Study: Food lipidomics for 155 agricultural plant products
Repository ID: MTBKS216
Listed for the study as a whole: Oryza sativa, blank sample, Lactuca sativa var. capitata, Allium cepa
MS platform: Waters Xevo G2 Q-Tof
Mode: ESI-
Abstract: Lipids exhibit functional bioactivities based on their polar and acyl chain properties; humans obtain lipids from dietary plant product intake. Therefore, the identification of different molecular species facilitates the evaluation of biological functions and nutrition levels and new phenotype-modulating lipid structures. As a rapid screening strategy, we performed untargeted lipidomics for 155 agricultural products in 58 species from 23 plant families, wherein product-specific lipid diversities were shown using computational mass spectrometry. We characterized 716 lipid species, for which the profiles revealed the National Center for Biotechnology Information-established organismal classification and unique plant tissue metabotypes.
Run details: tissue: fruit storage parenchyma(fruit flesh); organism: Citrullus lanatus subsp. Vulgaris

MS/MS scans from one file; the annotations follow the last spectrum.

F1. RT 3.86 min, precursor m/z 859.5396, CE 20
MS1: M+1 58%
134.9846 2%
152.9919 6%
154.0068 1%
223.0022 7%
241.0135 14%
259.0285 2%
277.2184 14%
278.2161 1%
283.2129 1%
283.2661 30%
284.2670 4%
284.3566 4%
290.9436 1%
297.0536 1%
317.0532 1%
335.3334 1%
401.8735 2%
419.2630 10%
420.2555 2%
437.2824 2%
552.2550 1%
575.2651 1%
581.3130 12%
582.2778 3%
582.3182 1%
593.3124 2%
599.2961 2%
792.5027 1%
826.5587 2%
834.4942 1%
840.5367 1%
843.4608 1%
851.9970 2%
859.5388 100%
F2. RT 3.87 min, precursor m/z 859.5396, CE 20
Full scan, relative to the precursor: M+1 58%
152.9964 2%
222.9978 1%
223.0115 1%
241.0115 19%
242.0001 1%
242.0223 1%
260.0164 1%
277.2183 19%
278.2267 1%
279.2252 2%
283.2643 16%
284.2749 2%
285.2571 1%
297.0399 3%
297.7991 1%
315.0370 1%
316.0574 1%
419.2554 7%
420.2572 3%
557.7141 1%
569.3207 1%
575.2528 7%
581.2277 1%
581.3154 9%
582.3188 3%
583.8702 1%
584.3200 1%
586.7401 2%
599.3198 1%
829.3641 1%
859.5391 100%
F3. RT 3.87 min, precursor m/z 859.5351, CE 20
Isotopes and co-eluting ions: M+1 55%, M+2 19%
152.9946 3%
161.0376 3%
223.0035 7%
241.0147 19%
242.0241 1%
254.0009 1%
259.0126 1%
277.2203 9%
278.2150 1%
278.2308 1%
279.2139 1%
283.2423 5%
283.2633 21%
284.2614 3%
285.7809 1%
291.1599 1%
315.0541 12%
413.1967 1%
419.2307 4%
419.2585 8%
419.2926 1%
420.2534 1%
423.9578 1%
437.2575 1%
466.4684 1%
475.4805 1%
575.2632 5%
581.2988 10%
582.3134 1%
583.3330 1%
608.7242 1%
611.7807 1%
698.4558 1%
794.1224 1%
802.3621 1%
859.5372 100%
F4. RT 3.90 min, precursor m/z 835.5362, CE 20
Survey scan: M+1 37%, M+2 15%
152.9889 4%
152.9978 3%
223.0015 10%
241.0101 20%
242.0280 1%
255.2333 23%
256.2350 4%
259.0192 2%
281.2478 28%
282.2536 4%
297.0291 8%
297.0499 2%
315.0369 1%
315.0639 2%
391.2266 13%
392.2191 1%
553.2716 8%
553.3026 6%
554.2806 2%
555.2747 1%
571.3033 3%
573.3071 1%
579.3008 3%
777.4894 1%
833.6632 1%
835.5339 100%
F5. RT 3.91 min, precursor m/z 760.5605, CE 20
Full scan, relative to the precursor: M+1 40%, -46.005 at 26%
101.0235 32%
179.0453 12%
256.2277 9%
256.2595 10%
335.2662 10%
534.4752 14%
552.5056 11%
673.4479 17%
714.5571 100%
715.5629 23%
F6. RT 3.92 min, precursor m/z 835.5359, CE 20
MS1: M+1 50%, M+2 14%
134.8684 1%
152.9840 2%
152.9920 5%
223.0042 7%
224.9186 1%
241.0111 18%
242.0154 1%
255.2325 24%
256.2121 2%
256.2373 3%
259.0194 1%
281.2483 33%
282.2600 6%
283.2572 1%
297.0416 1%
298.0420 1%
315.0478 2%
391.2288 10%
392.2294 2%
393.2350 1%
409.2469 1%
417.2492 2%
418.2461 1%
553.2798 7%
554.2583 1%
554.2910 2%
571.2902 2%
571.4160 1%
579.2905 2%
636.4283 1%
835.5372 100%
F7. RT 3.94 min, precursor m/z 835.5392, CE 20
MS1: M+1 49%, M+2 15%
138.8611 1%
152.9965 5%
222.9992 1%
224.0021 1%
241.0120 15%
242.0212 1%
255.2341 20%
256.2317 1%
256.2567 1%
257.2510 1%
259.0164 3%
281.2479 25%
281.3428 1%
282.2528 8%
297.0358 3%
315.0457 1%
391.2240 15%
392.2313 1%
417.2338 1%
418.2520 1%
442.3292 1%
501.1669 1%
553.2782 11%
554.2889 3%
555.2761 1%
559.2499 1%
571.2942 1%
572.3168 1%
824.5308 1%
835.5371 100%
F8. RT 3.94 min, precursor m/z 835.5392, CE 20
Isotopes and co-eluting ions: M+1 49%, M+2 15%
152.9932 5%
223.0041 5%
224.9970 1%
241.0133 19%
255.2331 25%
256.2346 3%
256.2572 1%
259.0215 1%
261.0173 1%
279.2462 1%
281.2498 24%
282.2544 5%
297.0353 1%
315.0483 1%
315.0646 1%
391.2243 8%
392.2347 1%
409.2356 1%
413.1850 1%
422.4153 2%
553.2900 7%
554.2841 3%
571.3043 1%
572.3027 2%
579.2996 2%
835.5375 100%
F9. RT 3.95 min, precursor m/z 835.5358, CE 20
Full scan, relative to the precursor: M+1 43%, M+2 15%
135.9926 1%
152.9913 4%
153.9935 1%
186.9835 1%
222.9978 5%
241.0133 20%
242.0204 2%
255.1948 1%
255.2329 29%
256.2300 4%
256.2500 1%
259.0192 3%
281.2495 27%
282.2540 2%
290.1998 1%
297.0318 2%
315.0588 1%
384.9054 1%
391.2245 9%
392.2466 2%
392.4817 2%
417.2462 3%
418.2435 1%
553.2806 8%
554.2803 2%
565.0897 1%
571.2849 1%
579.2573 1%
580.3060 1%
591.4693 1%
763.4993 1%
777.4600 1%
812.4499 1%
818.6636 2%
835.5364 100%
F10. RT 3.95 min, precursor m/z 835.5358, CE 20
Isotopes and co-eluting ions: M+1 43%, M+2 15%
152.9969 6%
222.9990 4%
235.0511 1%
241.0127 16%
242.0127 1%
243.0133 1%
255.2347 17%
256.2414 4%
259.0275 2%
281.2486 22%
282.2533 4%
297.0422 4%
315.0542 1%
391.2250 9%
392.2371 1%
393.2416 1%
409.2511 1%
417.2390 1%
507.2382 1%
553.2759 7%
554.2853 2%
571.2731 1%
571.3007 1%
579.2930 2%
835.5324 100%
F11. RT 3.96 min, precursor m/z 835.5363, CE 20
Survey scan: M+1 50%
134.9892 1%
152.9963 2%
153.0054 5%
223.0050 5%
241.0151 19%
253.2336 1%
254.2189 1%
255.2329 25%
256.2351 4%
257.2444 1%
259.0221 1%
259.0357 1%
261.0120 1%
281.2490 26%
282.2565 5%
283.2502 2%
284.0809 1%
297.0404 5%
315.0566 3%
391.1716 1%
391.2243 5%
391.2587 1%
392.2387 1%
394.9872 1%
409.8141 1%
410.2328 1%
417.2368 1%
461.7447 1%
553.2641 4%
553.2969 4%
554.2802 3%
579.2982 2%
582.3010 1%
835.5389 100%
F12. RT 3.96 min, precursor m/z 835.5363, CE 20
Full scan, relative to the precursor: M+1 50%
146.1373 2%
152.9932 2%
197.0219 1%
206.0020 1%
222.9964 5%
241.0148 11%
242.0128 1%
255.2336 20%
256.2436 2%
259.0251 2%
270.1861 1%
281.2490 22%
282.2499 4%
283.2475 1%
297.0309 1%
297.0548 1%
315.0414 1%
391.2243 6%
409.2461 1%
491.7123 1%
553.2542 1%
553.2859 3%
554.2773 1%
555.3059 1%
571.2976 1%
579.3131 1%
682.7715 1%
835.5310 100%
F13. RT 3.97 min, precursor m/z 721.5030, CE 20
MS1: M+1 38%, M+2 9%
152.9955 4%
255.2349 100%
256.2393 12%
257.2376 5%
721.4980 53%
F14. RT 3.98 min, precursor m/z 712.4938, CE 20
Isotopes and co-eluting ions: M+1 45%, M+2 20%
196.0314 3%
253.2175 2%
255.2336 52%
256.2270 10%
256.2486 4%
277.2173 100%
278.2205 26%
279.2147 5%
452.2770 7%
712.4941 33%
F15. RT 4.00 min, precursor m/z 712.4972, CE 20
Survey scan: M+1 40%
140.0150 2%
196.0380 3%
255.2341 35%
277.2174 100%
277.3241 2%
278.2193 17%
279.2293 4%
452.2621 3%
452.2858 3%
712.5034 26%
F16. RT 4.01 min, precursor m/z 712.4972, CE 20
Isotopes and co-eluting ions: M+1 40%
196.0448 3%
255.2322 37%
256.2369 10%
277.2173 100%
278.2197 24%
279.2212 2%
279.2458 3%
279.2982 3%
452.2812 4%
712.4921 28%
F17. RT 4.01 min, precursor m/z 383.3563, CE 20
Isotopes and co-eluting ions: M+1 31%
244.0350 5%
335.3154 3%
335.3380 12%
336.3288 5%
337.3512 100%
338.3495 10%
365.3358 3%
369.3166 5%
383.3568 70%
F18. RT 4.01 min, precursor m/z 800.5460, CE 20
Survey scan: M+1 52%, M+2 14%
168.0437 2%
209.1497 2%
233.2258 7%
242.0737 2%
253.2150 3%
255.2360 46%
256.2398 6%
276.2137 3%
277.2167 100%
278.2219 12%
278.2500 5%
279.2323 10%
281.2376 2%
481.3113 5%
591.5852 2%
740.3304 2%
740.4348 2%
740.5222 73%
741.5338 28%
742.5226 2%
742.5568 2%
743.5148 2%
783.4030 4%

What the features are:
F1 (859.5396): Lipid: PI 18:0_18:3 (C45H81O13P, [M-H]-). Chain lengths come from the fragments; sn-positions and double-bond positions are open.
Peak assignments: 134.9846 C3H4O4P-; 223.0022 C6H8O7P-; 277.2184 C18H29O2-; 283.2661 C18H35O2-; 419.2630 C21H39O8-; 581.3130 C27H50O11P-; 593.3124 C28H50O11P-; 599.2961 C30H48O10P-; 859.5388 precursor
F2 (859.5396): phosphatidylinositol; PI 18:0_18:3; C45H81O13P; [M-H]-. Chain lengths come from the fragments; sn-positions and double-bond positions are open.
Peak assignments: 152.9964 C3H6O5P-; 241.0115 C6H10O8P-; 277.2183 C18H29O2-; 283.2643 C18H35O2-; 285.2571 C21H33-; 419.2554 C21H40O6P-; 599.3198 C27H52O12P-; 859.5391 precursor
F3 (859.5351): Ion C45H80O13P-, likely [M-H]- of C45H81O13P; structure open. Estimated probability 0.98.
Peak assignments: 161.0376 C6H10O3P-; 283.2423 C21H31-; 283.2633 C18H35O2-; 419.2307 C20H35O9-; 419.2926 C22H44O5P-; 437.2575 C24H37O7-; 575.2632 C27H44O11P-; 859.5372 precursor
F4 (835.5362): Fragments are those of a phosphatidylinositol. Mass fits PI 16:0_18:1, C43H81O13P, as [M-H]-. Double-bond positions are not determined.
Peak assignments: 223.0015 C6H8O7P-; 255.2333 C16H31O2-; 281.2478 C18H33O2-; 315.0639 C13H16O7P-; 553.3026 C22H50O13P-; 777.4894 C40H74O12P- (loss of C3H6O); 835.5339 precursor
F5 (760.5605): Composition C41H78NO11-; not identified further. Class: Sphingolipids.
Peak assignments: 101.0235 C4H5O3-; 256.2277 C15H30NO2-; 534.4752 C30H64NO6-; 714.5571 C40H76NO9- (loss of CH2O2)
F6 (835.5359): Lipid: PI 16:0_18:1 (C43H81O13P, [M-H]-).
Peak assignments: 241.0111 C6H10O8P-; 255.2325 C16H31O2-; 281.2483 C18H33O2-; 315.0478 C9H16O10P-; 391.2288 C26H31O3-; 417.2492 C21H37O8-; 553.2798 C25H46O11P-; 571.2902 C25H48O12P-; 835.5372 precursor
F7 (835.5392): PI 16:0_18:1, C43H81O13P, [M-H]-; phosphatidylinositol by its class-specific fragments. Chain lengths come from the fragments; sn-positions and double-bond positions are open.
Peak assignments: 152.9965 C3H6O5P-; 241.0120 C6H10O8P-; 255.2341 C16H31O2-; 259.0164 C13H8O4P-; 281.2479 C18H33O2-; 391.2240 C19H36O6P-; 553.2782 C25H46O11P-; 835.5371 precursor
F8 (835.5392): PI 16:0_18:1, C43H81O13P, [M-H]-; phosphatidylinositol by its class-specific fragments. Chain lengths come from the fragments; sn-positions and double-bond positions are open.
Peak assignments: 255.2331 C16H31O2-; 259.0215 C6H12O9P-; 261.0173 C9H10O7P-; 281.2498 C18H33O2-; 391.2243 C19H36O6P-; 835.5375 precursor
F9 (835.5358): Head-group and chain ions give phosphatidylinositol: PI 16:0_18:1, C43H81O13P, [M-H]-. Double-bond positions are not determined.
Peak assignments: 255.2329 C16H31O2-; 281.2495 C18H33O2-; 297.0318 C16H10O4P-; 391.2245 C19H36O6P-; 417.2462 C28H33O3-; 553.2806 C25H46O11P-; 835.5364 precursor
F10 (835.5358): Level 3: PI 16:0_18:1 | C43H81O13P | [M-H]-.
Peak assignments: 152.9969 C3H6O5P-; 241.0127 C6H10O8P-; 243.0133 C9H7O8-; 255.2347 C16H31O2-; 281.2486 C18H33O2-; 297.0422 C16H9O6-; 391.2250 C19H36O6P-; 409.2511 C23H38O4P-; 417.2390 C21H38O6P-; 553.2759 C25H46O11P-; 579.2930 C27H48O11P-; 835.5324 precursor
F11 (835.5363): Ion C43H80O13P-, likely [M-H]- of C43H81O13P; structure open. Class: Glycerophospholipids. Estimated probability 0.96.
Peak assignments: 152.9963 C3H6O5P-; 255.2329 C16H31O2-; 281.2490 C18H33O2-; 297.0404 C16H9O6-; 391.2243 C19H36O6P-; 553.2969 C22H50O13P-; 579.2982 C27H48O11P-; 835.5389 precursor
F12 (835.5363): Ion C43H80O13P-, likely [M-H]- of C43H81O13P; structure open. Class: Glycerophospholipids. Estimated probability 0.98.
Peak assignments: 255.2336 C16H31O2-; 259.0251 C13H7O6-; 281.2490 C18H33O2-; 297.0309 C16H10O4P-; 315.0414 C16H12O5P-; 391.2243 C19H36O6P-; 409.2461 C19H37O9-; 835.5310 precursor
F13 (721.5030): [M-H]- of PG 16:0_16:0, C38H75O10P (rule-based lipid annotation). The spectrum gives chain length, not branching or attachment site.
Peak assignments: 152.9955 C3H6O5P-; 255.2349 C16H31O2-; 721.4980 precursor
F14 (712.4938): Ion C39H71NO8P-, likely [M-H]- of C39H72NO8P; structure open.
Peak assignments: 255.2336 C16H31O2-; 256.2270 C15H30NO2-; 277.2173 C18H29O2-; 452.2770 C21H43NO7P-; 712.4941 precursor
F15 (712.4972): [M-H]- of PE 16:0_18:3, C39H72NO8P (rule-based lipid annotation). Chain lengths come from the fragments; sn-positions and double-bond positions are open.
Peak assignments: 255.2341 C16H31O2-; 277.2174 C18H29O2-
F16 (712.4972): Ion C39H71NO8P-, likely [M-H]- of C39H72NO8P; structure open. Estimated probability 1.00.
Peak assignments: 255.2322 C16H31O2-; 277.2173 C18H29O2-; 452.2812 C21H43NO7P-; 712.4921 precursor
F17 (383.3563): Unknown.
F18 (800.5460): Ion C43H79NO10P-, likely [M+HCOO]- of C42H78NO8P; structure open. Class: Glycerophospholipids. Estimated probability 0.99.
Peak assignments: 277.2167 C18H29O2-; 278.2500 C18H32NO-; 279.2323 C18H31O2-; 481.3113 C27H46O5P-; 740.5222 C41H75NO8P- (loss of C2H4O2); 741.5338 C41H76NO8P-•
